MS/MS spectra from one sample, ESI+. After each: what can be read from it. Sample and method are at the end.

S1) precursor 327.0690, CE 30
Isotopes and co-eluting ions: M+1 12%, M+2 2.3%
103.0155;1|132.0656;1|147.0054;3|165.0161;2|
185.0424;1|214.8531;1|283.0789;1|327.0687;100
Ion C12H16NaO9+, likely [M+Na]+ of C12H16O9; structure open. Observed at 8.0 min.
Assigned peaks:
103.0155 C5H4NaO+
147.0054 C6H4NaO3+ (loss of C6H12O6)
165.0161 C6H6NaO4+ (loss of C6H10O5)
185.0424 C6H10NaO5+ (loss of C6H6O4)
283.0789 C11H16NaO7+ (loss of CO2)
327.0687 precursor
Candidates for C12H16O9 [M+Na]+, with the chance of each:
0.10 O=C(O)c1ccc(COC2OC(CO)C(O)C(O)C2O)o1 (in silico)
0.04 O=c1ccoc(CO)c1OC1OC(CO)C(O)C(O)C1O
0.04 O=c1ccoc(COC2OC(CO)C(O)C(O)C2O)c1O (in silico)
0.82 something else

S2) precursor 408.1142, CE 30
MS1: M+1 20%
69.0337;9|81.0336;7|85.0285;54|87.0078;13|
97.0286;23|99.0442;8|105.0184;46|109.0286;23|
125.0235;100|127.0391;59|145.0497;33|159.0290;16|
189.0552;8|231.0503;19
Ion formula C15H22NO12+; adduct and structure open. Observed at 8.4 min.
Assigned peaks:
69.0337 C4H5O+
81.0336 C5H5O+
85.0285 C4H5O2+
87.0078 C3H3O3+
97.0286 C5H5O2+
99.0442 C5H7O2+
105.0184 C3H5O4+
109.0286 C6H5O2+
125.0235 C6H5O3+
127.0391 C6H7O3+
145.0497 C6H9O4+
159.0290 C6H7O5+
189.0552 C11H9O3+
231.0503 C9H11O7+ (loss of C6H11NO5)

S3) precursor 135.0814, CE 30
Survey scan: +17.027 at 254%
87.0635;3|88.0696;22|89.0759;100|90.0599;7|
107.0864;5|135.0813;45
Not annotated. Observed at 8.5 min.

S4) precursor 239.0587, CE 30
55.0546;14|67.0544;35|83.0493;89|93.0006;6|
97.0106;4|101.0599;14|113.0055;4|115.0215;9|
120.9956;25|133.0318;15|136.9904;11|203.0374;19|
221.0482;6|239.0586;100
Ion C8H15O6S+, likely [M+H]+ of C8H14O6S; structure open. Observed at 8.2 min.
Assigned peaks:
55.0546 C4H7+ (loss of C4H8O6S)
67.0544 C5H7+ (loss of C3H8O6S)
83.0493 C5H7O+ (loss of C3H8O5S)
93.0006 C2H5O2S+ (loss of C6H10O4)
97.0106 C5H5S+ (loss of C3H10O6)
101.0599 C5H9O2+ (loss of C3H6O4S)
113.0055 C5H5OS+ (loss of C3H10O5)
115.0215 C5H7OS+ (loss of C3H8O5)
120.9956 C3H5O3S+ (loss of C5H10O3)
133.0318 C5H9O2S+ (loss of C3H6O4)
136.9904 C3H5O4S+ (loss of C5H10O2)
203.0374 C8H11O4S+ (loss of 2 H2O)
221.0482 C8H13O5S+ (loss of H2O)
239.0586 precursor

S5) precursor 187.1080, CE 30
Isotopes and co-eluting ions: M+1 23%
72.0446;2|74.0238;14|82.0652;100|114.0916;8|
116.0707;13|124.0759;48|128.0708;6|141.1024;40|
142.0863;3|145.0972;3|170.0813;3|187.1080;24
Ion formula C8H15N2O3+; adduct and structure open. Observed at 8.2 min.
Assigned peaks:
74.0238 C2H4NO2+ (loss of C6H11NO)
82.0652 C5H8N+ (loss of C3H7NO3)
114.0916 C6H12NO+ (loss of C2H3NO2)
116.0707 C5H10NO2+ (loss of C3H5NO)
124.0759 C7H10NO+ (loss of CH5NO2)
128.0708 C6H10NO2+ (loss of C2H5NO)
141.1024 C7H13N2O+ (loss of CH2O2)
187.1080 precursor

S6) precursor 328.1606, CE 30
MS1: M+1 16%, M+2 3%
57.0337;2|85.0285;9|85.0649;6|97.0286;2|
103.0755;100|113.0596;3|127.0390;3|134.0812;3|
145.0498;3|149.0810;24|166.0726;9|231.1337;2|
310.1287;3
Ion C12H26NO9+, likely [M+NH4]+ of C12H22O9; structure open. Observed at 7.7 min.
Assigned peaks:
85.0285 C4H5O2+
85.0649 C5H9O+
103.0755 C5H11O2+
149.0810 C6H13O4+ (loss of C6H13NO5)

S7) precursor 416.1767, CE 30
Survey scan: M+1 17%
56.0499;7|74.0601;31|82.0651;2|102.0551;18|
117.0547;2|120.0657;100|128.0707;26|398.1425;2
Formula only (level 4): ion C15H30NO12+; adduct uncertain. Observed at 8.1 min.

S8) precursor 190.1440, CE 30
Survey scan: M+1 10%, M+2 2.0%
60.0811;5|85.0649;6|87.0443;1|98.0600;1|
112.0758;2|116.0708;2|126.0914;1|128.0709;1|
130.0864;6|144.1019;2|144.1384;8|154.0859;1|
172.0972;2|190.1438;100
Ion formula C9H20NO3+; adduct and structure open. Observed at 7.8 min.
Assigned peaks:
60.0811 C3H10N+ (loss of C6H10O3)
85.0649 C5H9O+ (loss of C4H11NO2)
87.0443 C4H7O2+ (loss of C5H13NO)
98.0600 C5H8NO+ (loss of C4H12O2)
112.0758 C6H10NO+ (loss of C3H10O2)
116.0708 C5H10NO2+ (loss of C4H10O)
126.0914 C7H12NO+ (loss of C2H8O2)
128.0709 C6H10NO2+ (loss of C3H10O)
130.0864 C6H12NO2+ (loss of C3H8O)
144.1019 C7H14NO2+ (loss of C2H6O)
144.1384 C8H18NO+ (loss of CH2O2)
190.1438 precursor

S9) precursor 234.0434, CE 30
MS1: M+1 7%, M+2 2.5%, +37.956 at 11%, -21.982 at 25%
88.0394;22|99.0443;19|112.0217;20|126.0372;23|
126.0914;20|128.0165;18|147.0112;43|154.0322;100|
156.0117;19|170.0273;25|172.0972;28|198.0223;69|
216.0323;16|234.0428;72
Ion formula C8H12NO5S+; adduct and structure open. Observed at 7.8 min.
Assigned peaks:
88.0394 C3H6NO2+ (loss of C5H6O3S)
99.0443 C5H7O2+ (loss of C3H5NO3S)
112.0217 C5H6NS+ (loss of C3H6O5)
126.0372 C6H8NS+ (loss of C2H4O5)
126.0914 C7H12NO+ (loss of CO4S)
128.0165 C5H6NOS+ (loss of C3H6O4)
147.0112 C5H7O3S+ (loss of C3H5NO2)
154.0322 C7H8NOS+ (loss of CH4O4)
156.0117 C6H6NO2S+ (loss of C2H6O3)
170.0273 C7H8NO2S+ (loss of CH2O2 + H2O)
198.0223 C8H8NO3S+ (loss of 2 H2O)
216.0323 C8H10NO4S+ (loss of H2O)
234.0428 precursor

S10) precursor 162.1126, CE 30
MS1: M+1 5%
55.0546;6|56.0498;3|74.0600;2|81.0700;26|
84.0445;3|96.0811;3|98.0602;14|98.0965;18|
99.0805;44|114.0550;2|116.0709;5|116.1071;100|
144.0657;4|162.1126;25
Ion formula C7H16NO3+; adduct and structure open. Observed at 7.8 min.
Assigned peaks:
55.0546 C4H7+ (loss of C3H9NO3)
81.0700 C6H9+ (loss of CH7NO3)
98.0602 C5H8NO+ (loss of C2H8O2)
98.0965 C6H12N+ (loss of CH2O2 + H2O)
99.0805 C6H11O+ (loss of CH5NO2)
116.0709 C5H10NO2+ (loss of C2H6O)
116.1071 C6H14NO+ (loss of CH2O2)
162.1126 precursor

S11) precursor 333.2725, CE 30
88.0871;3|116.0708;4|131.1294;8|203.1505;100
Unassigned. Observed at 8.9 min.

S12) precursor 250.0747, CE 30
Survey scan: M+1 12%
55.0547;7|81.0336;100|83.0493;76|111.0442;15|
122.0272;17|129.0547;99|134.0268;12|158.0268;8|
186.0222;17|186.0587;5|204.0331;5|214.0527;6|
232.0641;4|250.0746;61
Ion C9H16NO5S+, likely [M+H]+ of C9H15NO5S; structure open. Observed at 8.6 min.
Assigned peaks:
55.0547 C4H7+ (loss of C5H9NO5S)
81.0336 C5H5O+ (loss of C4H11NO4S)
83.0493 C5H7O+ (loss of C4H9NO4S)
111.0442 C6H7O2+ (loss of C3H9NO3S)
122.0272 C3H8NO2S+ (loss of C6H8O3)
129.0547 C6H9O3+ (loss of C3H7NO2S)
134.0268 C4H8NO2S+ (loss of C5H8O3)
158.0268 C6H8NO2S+ (loss of C3H8O3)
186.0222 C7H8NO3S+ (loss of C2H8O2)
186.0587 C8H12NO2S+ (loss of CH2O2 + H2O)
204.0331 C7H10NO4S+ (loss of C2H6O)
214.0527 C9H12NO3S+ (loss of 2 H2O)
250.0746 precursor

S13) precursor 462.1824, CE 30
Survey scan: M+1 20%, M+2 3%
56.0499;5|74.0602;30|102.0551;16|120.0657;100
Formula only (level 4): ion C16H32NO14+; adduct uncertain. Observed at 8.3 min.

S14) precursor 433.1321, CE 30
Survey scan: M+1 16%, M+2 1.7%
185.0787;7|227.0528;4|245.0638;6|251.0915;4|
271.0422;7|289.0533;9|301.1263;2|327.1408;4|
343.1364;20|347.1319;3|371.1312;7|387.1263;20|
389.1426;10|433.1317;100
Ion C16H26NaO12+, likely [M+Na]+ of C16H26O12; structure open. Observed at 7.8 min.
Assigned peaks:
185.0787 C7H14NaO4+
227.0528 C8H12NaO6+
245.0638 C8H14NaO7+ (loss of C8H12O5)
251.0915 C13H15O5+ (loss of C3H11NaO7)
271.0422 C9H12NaO8+ (loss of C7H14O4)
289.0533 C9H14NaO9+ (loss of C7H12O3)
301.1263 C12H22NaO7+ (loss of C4H4O5)
327.1408 C14H24NaO7+ (loss of C2H2O5)
343.1364 C14H24NaO8+ (loss of C2H2O4)
347.1319 C13H24NaO9+ (loss of C3H2O3)
371.1312 C15H24NaO9+ (loss of CH2O3)
387.1263 C15H24NaO10+ (loss of CH2O2)
389.1426 C15H26NaO10+ (loss of CO2)
433.1317 precursor

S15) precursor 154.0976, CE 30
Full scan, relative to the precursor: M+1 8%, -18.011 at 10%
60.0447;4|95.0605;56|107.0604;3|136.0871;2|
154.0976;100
Ion C7H12N3O+, likely [M+H]+ of C7H11N3O; structure open. Observed at 7.7 min.
Assigned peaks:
60.0447 C2H6NO+ (loss of C5H6N2)
95.0605 C5H7N2+ (loss of C2H5NO)
107.0604 C6H7N2+ (loss of CH5NO)
154.0976 precursor
Candidates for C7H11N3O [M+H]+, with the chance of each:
0.38 4,5,6,7-tetrahydro-3H-imidazo[4,5-c]pyridin-6-ylmethanol, OCC1Cc2nc[nH]c2CN1
0.07 OCN1CCc2nc[nH]c2C1 (in silico)
0.55 something else

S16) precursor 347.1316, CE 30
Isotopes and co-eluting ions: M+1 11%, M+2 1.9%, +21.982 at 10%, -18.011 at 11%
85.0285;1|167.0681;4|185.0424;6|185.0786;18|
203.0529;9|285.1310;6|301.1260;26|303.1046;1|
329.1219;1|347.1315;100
Ion C13H24NaO9+, likely [M+Na]+ of C13H24O9; structure open. Observed at 7.6 min.
Assigned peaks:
167.0681 C7H12NaO3+ (loss of C6H12O6)
185.0424 C6H10NaO5+ (loss of C7H14O4)
185.0786 C7H14NaO4+ (loss of C6H10O5)
203.0529 C6H12NaO6+ (loss of C7H12O3)
285.1310 C12H22NaO6+ (loss of CH2O3)
301.1260 C12H22NaO7+ (loss of CH2O2)
303.1046 C11H20NaO8+ (loss of C2H4O)
347.1315 precursor
Candidates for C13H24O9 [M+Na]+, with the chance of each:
0.11 O=C(O)C(O)CCCCCOC1OC(CO)C(O)C(O)C1O (in silico)
0.89 something else

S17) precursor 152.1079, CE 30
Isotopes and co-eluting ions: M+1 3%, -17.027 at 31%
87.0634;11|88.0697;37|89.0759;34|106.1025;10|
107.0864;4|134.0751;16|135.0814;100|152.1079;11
Unassigned. Observed at 8.5 min.

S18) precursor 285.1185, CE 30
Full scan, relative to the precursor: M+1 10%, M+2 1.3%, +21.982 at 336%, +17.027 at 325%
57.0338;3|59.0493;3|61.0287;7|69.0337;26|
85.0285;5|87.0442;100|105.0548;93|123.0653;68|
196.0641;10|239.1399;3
Ion C10H21O9+, likely [M+H]+ of C10H20O9; structure open. Observed at 8.1 min.
Assigned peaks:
61.0287 C2H5O2+
69.0337 C4H5O+
85.0285 C4H5O2+
87.0442 C4H7O2+ (loss of C6H14O7)
105.0548 C4H9O3+ (loss of C6H12O6)
123.0653 C4H11O4+ (loss of C6H10O5)
Candidates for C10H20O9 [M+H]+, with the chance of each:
0.18 1-o-beta-d-mannopyranosyl-d-erythritol, OCC(O)C(O)COC1OC(CO)C(O)C(O)C1O
0.07 OCC(O)C(CO)OC1OC(CO)C(O)C(O)C1O
0.05 OCC1OC(OCC(O)(CO)CO)C(O)C(O)C1O
0.70 something else

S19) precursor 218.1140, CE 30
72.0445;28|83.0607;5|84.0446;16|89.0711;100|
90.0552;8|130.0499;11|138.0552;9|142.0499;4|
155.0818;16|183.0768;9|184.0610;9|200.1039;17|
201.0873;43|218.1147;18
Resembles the [M+H]+ spectrum of gamma-Glutamylglutamine (NC(=O)CCC(NC(=O)CCC(N)C(=O)O)C(=O)O, m/z 276.1190); the precursor differs by -C2H2O2. That gives C8H15N3O4 ([M+H]+). The scaffold is a hypothesis. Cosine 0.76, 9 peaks. Observed at 8.7 min.
Assigned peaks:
72.0445 C3H6NO+ (loss of C5H10N2O3)
84.0446 C4H6NO+ (loss of C4H10N2O3)
89.0711 C3H9N2O+ (loss of C5H7NO3)
90.0552 C3H8NO2+ (loss of C5H8N2O2)
130.0499 C5H8NO3+ (loss of C3H8N2O)
138.0552 C7H8NO2+ (loss of CH8N2O2)
155.0818 C7H11N2O2+ (loss of CH5NO2)
183.0768 C8H11N2O3+ (loss of H2O + NH3)
201.0873 C8H13N2O4+ (loss of NH3)
218.1147 precursor

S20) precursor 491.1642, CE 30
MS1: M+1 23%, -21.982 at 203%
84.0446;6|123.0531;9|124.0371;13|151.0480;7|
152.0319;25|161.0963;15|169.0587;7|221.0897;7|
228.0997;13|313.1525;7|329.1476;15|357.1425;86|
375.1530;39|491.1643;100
Ion C21H28N2NaO10+, likely [M+Na]+ of C21H28N2O10; structure open. Observed at 7.7 min.
Assigned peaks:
84.0446 C4H6NO+
123.0531 C4H8N2NaO+
124.0371 C4H7NNaO2+
151.0480 C5H8N2NaO2+
152.0319 C5H7NNaO3+
161.0963 C11H13O+
169.0587 C5H10N2NaO3+
221.0897 C9H14N2NaO3+
228.0997 C12H15NNaO2+
313.1525 C16H22N2NaO3+ (loss of C5H6O7)
329.1476 C16H22N2NaO4+ (loss of C5H6O6)
357.1425 C17H22N2NaO5+ (loss of C4H6O5)
375.1530 C17H24N2NaO6+ (loss of C4H4O4)
491.1643 precursor

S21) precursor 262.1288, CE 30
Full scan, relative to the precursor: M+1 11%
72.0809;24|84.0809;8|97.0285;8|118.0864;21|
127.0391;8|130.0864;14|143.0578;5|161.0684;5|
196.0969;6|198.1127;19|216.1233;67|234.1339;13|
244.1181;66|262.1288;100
Ion formula C11H20NO6+; adduct and structure open. Observed at 8.0 min.
Assigned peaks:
72.0809 C4H10N+ (loss of C7H10O6)
84.0809 C5H10N+ (loss of C6H10O6)
97.0285 C5H5O2+ (loss of C6H15NO4)
118.0864 C5H12NO2+ (loss of C6H8O4)
127.0391 C6H7O3+ (loss of C5H13NO3)
130.0864 C6H12NO2+ (loss of C5H8O4)
196.0969 C10H14NO3+ (loss of CH6O3)
198.1127 C10H16NO3+ (loss of CH2O2 + H2O)
216.1233 C10H18NO4+ (loss of CH2O2)
234.1339 C10H20NO5+ (loss of CO)
244.1181 C11H18NO5+ (loss of H2O)
262.1288 precursor

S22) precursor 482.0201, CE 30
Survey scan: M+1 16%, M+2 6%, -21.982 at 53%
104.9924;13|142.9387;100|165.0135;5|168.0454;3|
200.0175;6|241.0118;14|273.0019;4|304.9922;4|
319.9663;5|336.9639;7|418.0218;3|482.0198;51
Not annotated. Observed at 7.7 min.

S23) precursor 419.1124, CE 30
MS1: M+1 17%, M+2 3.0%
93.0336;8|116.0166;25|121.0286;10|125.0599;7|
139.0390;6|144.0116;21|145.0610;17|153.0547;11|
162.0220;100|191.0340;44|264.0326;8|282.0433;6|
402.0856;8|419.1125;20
Level 4: C16H22N2O9S | [M+H]+. Observed at 8.0 min.
Assigned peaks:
93.0336 C6H5O+
116.0166 C4H6NOS+
121.0286 C7H5O2+
125.0599 C7H9O2+
139.0390 C7H7O3+
144.0116 C5H6NO2S+
145.0610 C5H9N2O3+
153.0547 C8H9O3+
162.0220 C5H8NO3S+
191.0340 C10H7O4+
282.0433 C12H12NO5S+ (loss of C4H11NO4)
402.0856 C16H20NO9S+ (loss of NH3)
419.1125 precursor

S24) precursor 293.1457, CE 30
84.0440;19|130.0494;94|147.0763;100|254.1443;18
Ion formula C10H21N4O6+; adduct and structure open. Observed at 8.5 min.
Assigned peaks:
84.0440 C4H6NO+
130.0494 C5H8NO3+ (loss of C5H13N3O3)
147.0763 C5H11N2O3+ (loss of C5H10N2O3)

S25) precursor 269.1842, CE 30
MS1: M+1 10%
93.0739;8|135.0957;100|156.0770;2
Unassigned. Observed at 8.0 min.

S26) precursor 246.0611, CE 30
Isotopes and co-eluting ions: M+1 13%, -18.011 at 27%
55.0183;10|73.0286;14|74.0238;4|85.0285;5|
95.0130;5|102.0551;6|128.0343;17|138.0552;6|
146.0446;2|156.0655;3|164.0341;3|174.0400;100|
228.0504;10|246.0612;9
Ion formula C9H12NO7+; adduct and structure open. Observed at 8.8 min.
Assigned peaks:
55.0183 C3H3O+ (loss of C6H9NO6)
73.0286 C3H5O2+ (loss of C6H7NO5)
74.0238 C2H4NO2+ (loss of C7H8O5)
85.0285 C4H5O2+ (loss of C5H7NO5)
95.0130 C5H3O2+ (loss of C4H9NO5)
102.0551 C4H8NO2+ (loss of C5H4O5)
128.0343 C5H6NO3+ (loss of C4H6O4)
138.0552 C7H8NO2+ (loss of C2H4O5)
174.0400 C6H8NO5+ (loss of C3H4O2)
228.0504 C9H10NO6+ (loss of H2O)
246.0612 precursor

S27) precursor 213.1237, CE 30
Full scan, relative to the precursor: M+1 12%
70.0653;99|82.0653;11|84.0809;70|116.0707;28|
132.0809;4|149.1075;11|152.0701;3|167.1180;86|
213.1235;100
Ion C10H17N2O3+, likely [M+H]+ of C10H16N2O3; structure open. Observed at 7.7 min.
Assigned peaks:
70.0653 C4H8N+ (loss of C6H9NO3)
82.0653 C5H8N+ (loss of C5H9NO3)
84.0809 C5H10N+ (loss of C5H7NO3)
116.0707 C5H10NO2+ (loss of C5H7NO)
149.1075 C9H13N2+ (loss of CH2O2 + H2O)
167.1180 C9H15N2O+ (loss of CH2O2)
213.1235 precursor
Candidates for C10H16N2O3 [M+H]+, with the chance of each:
0.34 Pro-Pro, O=C(O)C1CCCN1C(=O)C1CCCN1
0.66 something else

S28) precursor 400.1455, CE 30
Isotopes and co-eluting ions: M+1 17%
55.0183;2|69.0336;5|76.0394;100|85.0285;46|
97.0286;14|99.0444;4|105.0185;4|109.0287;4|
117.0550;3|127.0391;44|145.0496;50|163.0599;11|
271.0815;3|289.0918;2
Ion C14H26NO12+, likely [M+H]+ of C14H25NO12; structure open. Observed at 8.3 min.
Assigned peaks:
69.0336 C4H5O+
76.0394 C2H6NO2+
85.0285 C4H5O2+
97.0286 C5H5O2+
127.0391 C6H7O3+
145.0496 C6H9O4+
163.0599 C6H11O5+

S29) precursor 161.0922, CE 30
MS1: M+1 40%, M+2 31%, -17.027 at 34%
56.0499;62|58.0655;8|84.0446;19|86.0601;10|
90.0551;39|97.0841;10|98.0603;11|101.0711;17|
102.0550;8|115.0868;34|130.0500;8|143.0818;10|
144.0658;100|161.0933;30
No confident match or formula. Observed at 8.2 min.

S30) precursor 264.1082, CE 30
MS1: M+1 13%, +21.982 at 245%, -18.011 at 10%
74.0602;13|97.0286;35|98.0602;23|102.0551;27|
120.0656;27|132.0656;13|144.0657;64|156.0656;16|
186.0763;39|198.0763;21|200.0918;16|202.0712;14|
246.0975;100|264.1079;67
Ion formula C10H18NO7+; adduct and structure open. Observed at 8.8 min.
Assigned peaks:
74.0602 C3H8NO+ (loss of C7H10O6)
97.0286 C5H5O2+ (loss of C5H13NO5)
98.0602 C5H8NO+ (loss of C5H10O6)
102.0551 C4H8NO2+ (loss of C6H10O5)
120.0656 C4H10NO3+ (loss of C6H8O4)
132.0656 C5H10NO3+ (loss of C5H8O4)
144.0657 C6H10NO3+ (loss of C4H8O4)
156.0656 C7H10NO3+ (loss of C3H8O4)
186.0763 C8H12NO4+ (loss of C2H6O3)
198.0763 C9H12NO4+ (loss of CH6O3)
200.0918 C9H14NO4+ (loss of CH2O2 + H2O)
202.0712 C8H12NO5+ (loss of C2H6O2)
246.0975 C10H16NO6+ (loss of H2O)
264.1079 precursor

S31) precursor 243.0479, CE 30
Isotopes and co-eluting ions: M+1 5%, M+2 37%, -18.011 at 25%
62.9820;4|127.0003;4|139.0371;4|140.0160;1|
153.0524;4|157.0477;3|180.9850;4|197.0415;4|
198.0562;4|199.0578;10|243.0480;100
Ion C8H12NaO7+, likely [M+Na]+ of C8H12O7; structure open. Observed at 7.7 min.
Assigned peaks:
127.0003 C3H4NaO4+ (loss of C5H8O3)
139.0371 C5H8NaO3+ (loss of C3H4O4)
153.0524 C6H10NaO3+ (loss of C2H2O4)
157.0477 C5H10NaO4+ (loss of C3H2O3)
197.0415 C7H10NaO5+ (loss of CH2O2)
199.0578 C7H12NaO5+ (loss of CO2)
243.0480 precursor

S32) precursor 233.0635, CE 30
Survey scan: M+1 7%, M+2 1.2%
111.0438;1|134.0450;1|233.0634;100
Ion C7H14NaO7+, likely [M+Na]+ of C7H14O7; structure open. This ion alone may not settle the call. Observed at 7.7 min.
Assigned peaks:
111.0438 C6H7O2+ (loss of CH7NaO5)
233.0634 precursor

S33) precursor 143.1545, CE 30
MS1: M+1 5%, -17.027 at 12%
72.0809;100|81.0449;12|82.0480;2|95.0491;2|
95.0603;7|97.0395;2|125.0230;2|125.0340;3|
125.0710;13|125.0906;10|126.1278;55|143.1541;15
Ion formula C8H19N2+; adduct and structure open. Observed at 8.4 min.
Assigned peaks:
72.0809 C4H10N+ (loss of C4H9N)
126.1278 C8H16N+ (loss of NH3)
143.1541 precursor

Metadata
Sample origin: Arabidopsis thaliana
Instrument: Thermo Q Exactive HF hybrid Orbitrap
Material: plant tissue
Method: HILIC amide, positive mode
Data set: Arabidopsis Nit1 knockout metabolomics
